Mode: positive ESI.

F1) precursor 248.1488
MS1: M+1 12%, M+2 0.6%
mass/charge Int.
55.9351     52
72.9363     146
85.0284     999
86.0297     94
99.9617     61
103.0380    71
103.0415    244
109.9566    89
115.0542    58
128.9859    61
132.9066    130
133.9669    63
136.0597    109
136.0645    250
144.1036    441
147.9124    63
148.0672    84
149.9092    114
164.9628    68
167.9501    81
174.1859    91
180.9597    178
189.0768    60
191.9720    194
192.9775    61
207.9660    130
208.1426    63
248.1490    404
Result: Lipid: CAR 4:0;O (C11H21NO5, [M+H]+). It comes off at 64 s. Energy setting: 15.
Fragment ions: 85.0284 C4H5O2+ | 103.0415 C7H5N+• | 115.0542 C9H7+ | 136.0597 C4H10NO4+ | 189.0768 C8H13O5+ | 248.1490 precursor

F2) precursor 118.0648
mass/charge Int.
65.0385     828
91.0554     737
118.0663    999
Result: Ion formula C8H8N+; adduct and structure open. Possibly formed in the source. Estimated probability 0.98. It comes off at 86 s. Energy setting: 15.
Fragment ions: 65.0385 C5H5+ | 118.0663 precursor

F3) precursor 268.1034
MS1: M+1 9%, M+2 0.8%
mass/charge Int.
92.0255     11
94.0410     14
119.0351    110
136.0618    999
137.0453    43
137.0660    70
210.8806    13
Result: Best structure, with high confidence: Adenosine, Nc1ncnc2c1ncn2C1OC(CO)C(O)C1O (C10H13N5O4, [M+H]+). Likely class: Purine nucleosides. Estimated probability 0.92. It comes off at 101 s. Energy setting: 15.
Ranked candidates for C10H13N5O4 [M+H]+: 0.92 Adenosine, Nc1ncnc2c1ncn2C1OC(CO)C(O)C1O | 0.08 none of these
Fragment ions: 119.0351 C5H3N4+ | 136.0618 C5H6N5+ protonated adenine | 137.0453 C5H5N4O+

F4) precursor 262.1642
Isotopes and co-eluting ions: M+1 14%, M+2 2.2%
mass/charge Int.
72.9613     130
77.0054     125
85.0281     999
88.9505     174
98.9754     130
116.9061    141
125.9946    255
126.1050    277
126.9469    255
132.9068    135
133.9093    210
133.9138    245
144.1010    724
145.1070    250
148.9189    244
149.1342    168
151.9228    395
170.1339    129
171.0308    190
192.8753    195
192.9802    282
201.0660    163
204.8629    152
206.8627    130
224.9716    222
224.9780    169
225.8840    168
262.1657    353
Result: CAR 5:0;O, C12H23NO5, [M+H]+; acylcarnitine by its class-specific fragments. Only the carbons, unsaturation and extra oxygens of the chain are known. It comes off at 104 s. Energy setting: 15.
Fragment ions: 85.0281 C4H5O2+ | 262.1657 precursor

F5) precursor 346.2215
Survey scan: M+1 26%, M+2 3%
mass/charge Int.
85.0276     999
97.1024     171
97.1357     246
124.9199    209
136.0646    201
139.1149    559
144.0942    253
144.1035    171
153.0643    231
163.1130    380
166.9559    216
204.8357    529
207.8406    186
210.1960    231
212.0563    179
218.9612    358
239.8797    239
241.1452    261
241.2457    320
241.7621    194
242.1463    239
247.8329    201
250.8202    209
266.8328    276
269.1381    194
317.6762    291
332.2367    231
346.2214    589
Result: Lipid: CAR 10:1;O2 (C17H31NO6, [M+H]+). It comes off at 195 s. Energy setting: 15.
Fragment ions: 85.0276 C4H5O2+ | 144.0942 C11H12+• | 269.1381 C14H21O5+ | 346.2214 precursor

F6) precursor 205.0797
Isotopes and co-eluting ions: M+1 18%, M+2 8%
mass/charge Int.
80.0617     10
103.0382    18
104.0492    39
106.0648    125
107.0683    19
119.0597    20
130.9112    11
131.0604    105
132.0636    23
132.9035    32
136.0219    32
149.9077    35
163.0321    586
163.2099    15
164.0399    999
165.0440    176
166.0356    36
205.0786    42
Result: Ion C11H13N2S+, likely [M+H]+ of C11H12N2S; structure open. Estimated probability 0.98. It comes off at 223 s. Energy setting: 15.
Ranked candidates for C11H12N2S [M+H]+: 0.38 6-methyl-2-prop-2-enylsulfanyl-1H-benzimidazole, C=CCSc1nc2ccc(C)cc2[nH]1 | 0.04 4-methyl-2-prop-2-enylsulfanyl-1H-benzimidazole, C=CCSc1nc2c(C)cccc2[nH]1 | 0.58 none of these
Fragment ions: 106.0648 C7H8N+ | 131.0604 C8H7N2+ | 163.0321 C8H7N2S+ | 164.0399 C8H8N2S+• | 205.0786 precursor

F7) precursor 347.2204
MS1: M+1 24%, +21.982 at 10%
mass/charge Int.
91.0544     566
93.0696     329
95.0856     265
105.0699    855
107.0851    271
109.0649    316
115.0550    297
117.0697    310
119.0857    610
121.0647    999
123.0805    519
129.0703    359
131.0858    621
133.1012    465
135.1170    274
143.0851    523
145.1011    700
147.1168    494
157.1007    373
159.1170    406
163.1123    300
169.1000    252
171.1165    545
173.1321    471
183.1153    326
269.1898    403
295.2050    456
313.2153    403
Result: C21H30O4, [M+H]+: Corticosterone or an isomer (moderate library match). CC12CCC(=O)C=C1CCC1C2C(O)CC2(C)C(C(=O)CO)CCC12. It comes off at 395 s. Energy setting: 15.
Fragment ions: 91.0544 C7H7+ | 93.0696 C7H9+ | 95.0856 C7H11+ | 105.0699 C8H9+ | 107.0851 C8H11+ | 109.0649 C7H9O+ | 117.0697 C9H9+ | 119.0857 C9H11+ | 121.0647 C8H9O+ | 123.0805 C8H11O+ | 129.0703 C10H9+ | 131.0858 C10H11+ | 133.1012 C10H13+ | 135.1170 C10H15+ | 143.0851 C11H11+ | 145.1011 C11H13+ | 147.1168 C11H15+ | 157.1007 C12H13+ | 159.1170 C12H15+ | 163.1123 C11H15O+ | 171.1165 C13H15+ | 173.1321 C13H17+

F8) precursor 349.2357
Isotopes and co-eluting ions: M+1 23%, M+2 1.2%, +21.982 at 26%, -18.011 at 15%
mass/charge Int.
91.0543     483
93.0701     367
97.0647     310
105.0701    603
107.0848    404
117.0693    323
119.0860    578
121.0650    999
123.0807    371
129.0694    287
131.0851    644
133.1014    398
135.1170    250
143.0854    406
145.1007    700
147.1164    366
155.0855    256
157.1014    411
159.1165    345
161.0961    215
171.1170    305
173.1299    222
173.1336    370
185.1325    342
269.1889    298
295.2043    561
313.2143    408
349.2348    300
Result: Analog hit: Hydrocortisone | CC12CCC(=O)C=C1CCC1C2C(O)CC2(C)C1CCC2(O)C(=O)CO | [M+H]+ | delta -13.9793 | +H2 -O. (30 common, 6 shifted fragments) Likely C21H32O4, observed as [M+H]+. Likely change: a carbonyl reduced to CH2. The formula is firmer than the structure. It comes off at 396 s. Energy setting: 15.
Fragment ions: 91.0543 C7H7+ | 93.0701 C7H9+ | 97.0647 C6H9O+ | 105.0701 C8H9+ | 107.0848 C8H11+ | 119.0860 C9H11+ | 121.0650 C8H9O+ | 123.0807 C8H11O+ | 129.0694 C10H9+ | 131.0851 C10H11+ | 133.1014 C10H13+ | 143.0854 C11H11+ | 145.1007 C11H13+ | 147.1164 C11H15+ | 155.0855 C12H11+ | 157.1014 C12H13+ | 159.1165 C12H15+ | 161.0961 C11H13O+ | 171.1170 C13H15+ | 173.1336 C13H17+ | 185.1325 C14H17+ | 349.2348 precursor

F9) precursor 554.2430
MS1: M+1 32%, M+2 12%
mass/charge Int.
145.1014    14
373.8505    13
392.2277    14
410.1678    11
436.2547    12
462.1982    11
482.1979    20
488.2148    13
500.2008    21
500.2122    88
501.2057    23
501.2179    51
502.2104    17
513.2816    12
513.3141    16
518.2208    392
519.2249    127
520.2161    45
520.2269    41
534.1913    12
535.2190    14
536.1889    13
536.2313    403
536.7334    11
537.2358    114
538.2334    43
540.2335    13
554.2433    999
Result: Formula only (level 4): C26H29F2N9O3, [M+H]+. It comes off at 402 s. Energy setting: 15.
Fragment ions: 500.2122 C26H24F2N9+ | 502.2104 C25H25FN9O2+ | 518.2208 C26H26F2N9O+ | 520.2161 C26H26F2N8O2+• | 536.2313 C26H28F2N9O2+ | 554.2433 precursor

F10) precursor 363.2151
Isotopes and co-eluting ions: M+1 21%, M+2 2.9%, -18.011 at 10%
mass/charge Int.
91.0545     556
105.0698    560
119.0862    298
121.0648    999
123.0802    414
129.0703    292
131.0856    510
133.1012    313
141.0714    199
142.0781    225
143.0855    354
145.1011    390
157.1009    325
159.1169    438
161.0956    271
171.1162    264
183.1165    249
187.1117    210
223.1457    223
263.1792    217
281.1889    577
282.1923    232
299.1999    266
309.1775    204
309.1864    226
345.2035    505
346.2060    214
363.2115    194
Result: Ion C21H31O5+, likely [M+H]+ of C21H30O5; structure open. Likely class: Steroids and steroid derivatives. Estimated probability 0.92. It comes off at 408 s. Energy setting: 15.
Ranked candidates for C21H30O5 [M+H]+: 0.13 Hydrocortisone, CC12CCC(=O)C=C1CCC1C2C(O)CC2(C)C1CCC2(O)C(=O)CO | 0.07 6-Hydroxycorticosterone, CC12CCC(=O)C=C1C(O)CC1C2C(O)CC2(C)C(C(=O)CO)CCC12 | 0.06 CC12CCC(=O)C=C1CCC1C2C(O)CC2(C=O)C(C(O)CO)CCC12 | 0.05 CC12CCC(=O)C=C1CCC1C2C(O)CC2(C)C(C(=O)C(O)O)CCC12 | 0.69 none of these
Fragment ions: 91.0545 C7H7+ | 105.0698 C8H9+ | 119.0862 C9H11+ | 121.0648 C8H9O+ | 123.0802 C8H11O+ | 129.0703 C10H9+ | 131.0856 C10H11+ | 133.1012 C10H13+ | 142.0781 C11H10+• | 143.0855 C11H11+ | 145.1011 C11H13+ | 157.1009 C12H13+ | 159.1169 C12H15+ | 161.0956 C11H13O+ | 171.1162 C13H15+ | 183.1165 C14H15+ | 187.1117 C13H15O+ | 263.1792 C20H23+ | 299.1999 C20H27O2+ | 309.1864 C21H25O2+

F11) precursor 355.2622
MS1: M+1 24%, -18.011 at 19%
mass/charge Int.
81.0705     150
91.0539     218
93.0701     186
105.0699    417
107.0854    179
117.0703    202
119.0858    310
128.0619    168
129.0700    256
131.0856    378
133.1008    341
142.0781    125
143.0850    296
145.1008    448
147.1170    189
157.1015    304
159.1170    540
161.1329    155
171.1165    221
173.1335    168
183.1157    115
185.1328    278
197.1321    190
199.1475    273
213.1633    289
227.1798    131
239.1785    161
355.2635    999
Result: Ion formula C24H35O2+; adduct and structure open. Likely class: Steroids and steroid derivatives. Estimated probability 1.00. It comes off at 437 s. Energy setting: 15.
Fragment ions: 81.0705 C6H9+ | 91.0539 C7H7+ | 93.0701 C7H9+ | 105.0699 C8H9+ | 107.0854 C8H11+ | 117.0703 C9H9+ | 119.0858 C9H11+ | 128.0619 C10H8+• | 129.0700 C10H9+ | 131.0856 C10H11+ | 133.1008 C10H13+ | 142.0781 C11H10+• | 143.0850 C11H11+ | 145.1008 C11H13+ | 147.1170 C11H15+ | 157.1015 C12H13+ | 159.1170 C12H15+ | 161.1329 C12H17+ | 171.1165 C13H15+ | 173.1335 C13H17+ | 185.1328 C14H17+ | 197.1321 C15H17+ | 199.1475 C15H19+ | 213.1633 C16H21+ | 227.1798 C17H23+ | 355.2635 precursor

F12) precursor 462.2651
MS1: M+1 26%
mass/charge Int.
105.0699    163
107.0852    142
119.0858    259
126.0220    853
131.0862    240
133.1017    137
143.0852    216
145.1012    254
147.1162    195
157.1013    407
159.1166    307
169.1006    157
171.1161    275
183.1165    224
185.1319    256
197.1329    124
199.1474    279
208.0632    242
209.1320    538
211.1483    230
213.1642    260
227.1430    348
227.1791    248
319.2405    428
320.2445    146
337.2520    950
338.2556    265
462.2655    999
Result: Tentative composition C26H40NO4S+. Estimated probability 0.64. It comes off at 446 s. Energy setting: 15.
Fragment ions: 105.0699 C8H9+ | 107.0852 C8H11+ | 119.0858 C9H11+ | 126.0220 C2H8NO3S+ | 131.0862 C10H11+ | 133.1017 C10H13+ | 143.0852 C11H11+ | 145.1012 C11H13+ | 147.1162 C11H15+ | 157.1013 C12H13+ | 159.1166 C12H15+ | 169.1006 C13H13+ | 171.1161 C13H15+ | 183.1165 C14H15+ | 185.1319 C14H17+ | 197.1329 C15H17+ | 208.0632 C7H14NO4S+ | 209.1320 C16H17+ | 211.1483 C16H19+ | 213.1642 C16H21+ | 227.1430 C16H19O+ | 227.1791 C17H23+ | 337.2520 C24H33O+ | 462.2655 precursor

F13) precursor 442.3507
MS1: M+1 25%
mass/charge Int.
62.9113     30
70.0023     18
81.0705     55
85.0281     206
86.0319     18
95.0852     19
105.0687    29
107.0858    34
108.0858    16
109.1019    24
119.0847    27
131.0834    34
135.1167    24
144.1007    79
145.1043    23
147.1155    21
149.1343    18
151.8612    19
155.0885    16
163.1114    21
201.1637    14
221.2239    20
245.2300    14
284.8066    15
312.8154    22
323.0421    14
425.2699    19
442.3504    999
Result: [M+H]+ of CAR 18:1;O, C25H47NO5 (rule-based lipid annotation). Only the carbons, unsaturation and extra oxygens of the chain are known. It comes off at 484 s. Energy setting: 15.
Fragment ions: 81.0705 C6H9+ | 85.0281 C4H5O2+ | 95.0852 C7H11+ | 107.0858 C8H11+ | 109.1019 C8H13+ | 135.1167 C10H15+ | 163.1114 C11H15O+ | 201.1637 C15H21+ | 442.3504 precursor

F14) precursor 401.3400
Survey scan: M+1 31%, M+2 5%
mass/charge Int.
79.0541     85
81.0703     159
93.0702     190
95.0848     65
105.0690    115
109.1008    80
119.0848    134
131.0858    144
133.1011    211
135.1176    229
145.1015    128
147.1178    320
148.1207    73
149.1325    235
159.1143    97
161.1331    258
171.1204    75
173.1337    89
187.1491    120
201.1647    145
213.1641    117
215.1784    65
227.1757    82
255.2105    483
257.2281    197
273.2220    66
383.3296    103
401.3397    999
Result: Ion formula C27H45O2+; adduct and structure open. Likely class: Steroids and steroid derivatives. Estimated probability 0.97. It comes off at 484 s. Energy setting: 15.
Fragment ions: 79.0541 C6H7+ | 81.0703 C6H9+ | 93.0702 C7H9+ | 95.0848 C7H11+ | 109.1008 C8H13+ | 119.0848 C9H11+ | 131.0858 C10H11+ | 133.1011 C10H13+ | 135.1176 C10H15+ | 145.1015 C11H13+ | 147.1178 C11H15+ | 149.1325 C11H17+ | 161.1331 C12H17+ | 173.1337 C13H17+ | 187.1491 C14H19+ | 201.1647 C15H21+ | 213.1641 C16H21+ | 255.2105 C19H27+ | 273.2220 C19H29O+ | 383.3296 C27H43O+ | 401.3397 precursor

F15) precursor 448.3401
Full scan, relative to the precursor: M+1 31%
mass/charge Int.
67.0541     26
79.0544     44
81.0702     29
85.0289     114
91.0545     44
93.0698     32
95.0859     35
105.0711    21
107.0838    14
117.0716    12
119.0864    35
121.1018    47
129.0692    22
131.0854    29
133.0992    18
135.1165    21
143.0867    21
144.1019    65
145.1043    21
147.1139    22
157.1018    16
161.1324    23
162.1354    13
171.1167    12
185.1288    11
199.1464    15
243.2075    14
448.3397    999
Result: Tentative: CAR 20:4 (C27H45NO4, [M+H]+). Belongs to acylcarnitine. It comes off at 489 s. Energy setting: 15.
Fragment ions: 67.0541 C5H7+ | 79.0544 C6H7+ | 81.0702 C6H9+ | 85.0289 C4H5O2+ | 91.0545 C7H7+ | 93.0698 C7H9+ | 95.0859 C7H11+ | 119.0864 C9H11+ | 121.1018 C9H13+ | 131.0854 C10H11+ | 135.1165 C10H15+ | 143.0867 C11H11+ | 144.1019 C7H14NO2+ | 157.1018 C12H13+ | 161.1324 C12H17+ | 171.1167 C13H15+ | 448.3397 precursor

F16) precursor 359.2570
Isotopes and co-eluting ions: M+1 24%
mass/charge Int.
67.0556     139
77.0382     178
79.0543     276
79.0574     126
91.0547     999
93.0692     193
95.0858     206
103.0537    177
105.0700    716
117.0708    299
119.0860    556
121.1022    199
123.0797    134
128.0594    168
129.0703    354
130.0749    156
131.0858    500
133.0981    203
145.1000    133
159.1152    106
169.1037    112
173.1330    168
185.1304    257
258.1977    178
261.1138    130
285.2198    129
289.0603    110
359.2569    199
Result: Tentative composition C23H35O3+. Estimated probability 0.89. It comes off at 493 s. Energy setting: 15.
Fragment ions: 77.0382 C6H5+ | 79.0543 C6H7+ | 91.0547 C7H7+ | 93.0692 C7H9+ | 95.0858 C7H11+ | 103.0537 C8H7+ | 105.0700 C8H9+ | 117.0708 C9H9+ | 119.0860 C9H11+ | 121.1022 C9H13+ | 123.0797 C8H11O+ | 129.0703 C10H9+ | 131.0858 C10H11+ | 173.1330 C13H17+ | 258.1977 C18H26O+• | 359.2569 precursor

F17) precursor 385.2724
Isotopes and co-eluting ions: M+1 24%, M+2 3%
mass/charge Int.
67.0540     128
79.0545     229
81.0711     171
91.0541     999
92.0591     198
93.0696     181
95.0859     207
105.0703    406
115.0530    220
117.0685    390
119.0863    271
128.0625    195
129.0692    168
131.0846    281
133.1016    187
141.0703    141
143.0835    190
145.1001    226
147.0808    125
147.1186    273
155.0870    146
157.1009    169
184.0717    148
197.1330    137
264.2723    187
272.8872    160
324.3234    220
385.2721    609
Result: Ion formula C25H37O3+; adduct and structure open. Possibly formed in the source. Estimated probability 0.95. It comes off at 511 s. Energy setting: 15.
Fragment ions: 67.0540 C5H7+ | 79.0545 C6H7+ | 91.0541 C7H7+ | 93.0696 C7H9+ | 95.0859 C7H11+ | 105.0703 C8H9+ | 119.0863 C9H11+ | 128.0625 C10H8+• | 129.0692 C10H9+ | 133.1016 C10H13+ | 141.0703 C11H9+ | 147.0808 C10H11O+ | 157.1009 C12H13+ | 197.1330 C15H17+ | 385.2721 precursor

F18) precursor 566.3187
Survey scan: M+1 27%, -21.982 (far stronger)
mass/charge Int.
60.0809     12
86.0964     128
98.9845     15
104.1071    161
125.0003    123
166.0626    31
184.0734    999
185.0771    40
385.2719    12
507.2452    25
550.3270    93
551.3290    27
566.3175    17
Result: Ion formula C28H50NNaO7P+; adduct and structure open. This ion alone may not settle the call. Estimated probability 0.98. It comes off at 515 s. Energy setting: 15.
Fragment ions: 86.0964 C5H12N+ | 104.1071 C5H14NO+ | 566.3175 precursor

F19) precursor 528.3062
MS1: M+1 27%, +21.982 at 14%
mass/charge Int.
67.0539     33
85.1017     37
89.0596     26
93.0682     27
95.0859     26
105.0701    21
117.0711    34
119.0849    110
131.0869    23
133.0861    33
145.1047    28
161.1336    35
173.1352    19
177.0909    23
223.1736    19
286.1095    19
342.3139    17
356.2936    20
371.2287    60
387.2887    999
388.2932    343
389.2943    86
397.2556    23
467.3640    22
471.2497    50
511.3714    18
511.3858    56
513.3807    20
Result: LPE 22:5, C27H46NO7P, [M+H]+; lysophosphatidylethanolamine by its class-specific fragments. It comes off at 520 s. Energy setting: 15.
Fragment ions: 119.0849 C9H11+ | 387.2887 C25H39O3+ | 471.2497 C24H40O7P+

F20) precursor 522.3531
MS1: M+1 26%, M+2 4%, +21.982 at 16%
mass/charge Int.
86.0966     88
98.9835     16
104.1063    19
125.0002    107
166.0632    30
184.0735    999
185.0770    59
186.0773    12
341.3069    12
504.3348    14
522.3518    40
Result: Ion formula C26H53NO7P+; adduct and structure open. Likely class: Glycerophospholipids. Estimated probability 1.00. It comes off at 540 s. Energy setting: 15.
Fragment ions: 86.0966 C5H12N+ | 125.0002 C2H6O4P+ | 184.0735 C5H15NO4P+ | 522.3518 precursor

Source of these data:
Mass spectrometer: Waters SYNAPT G2-S
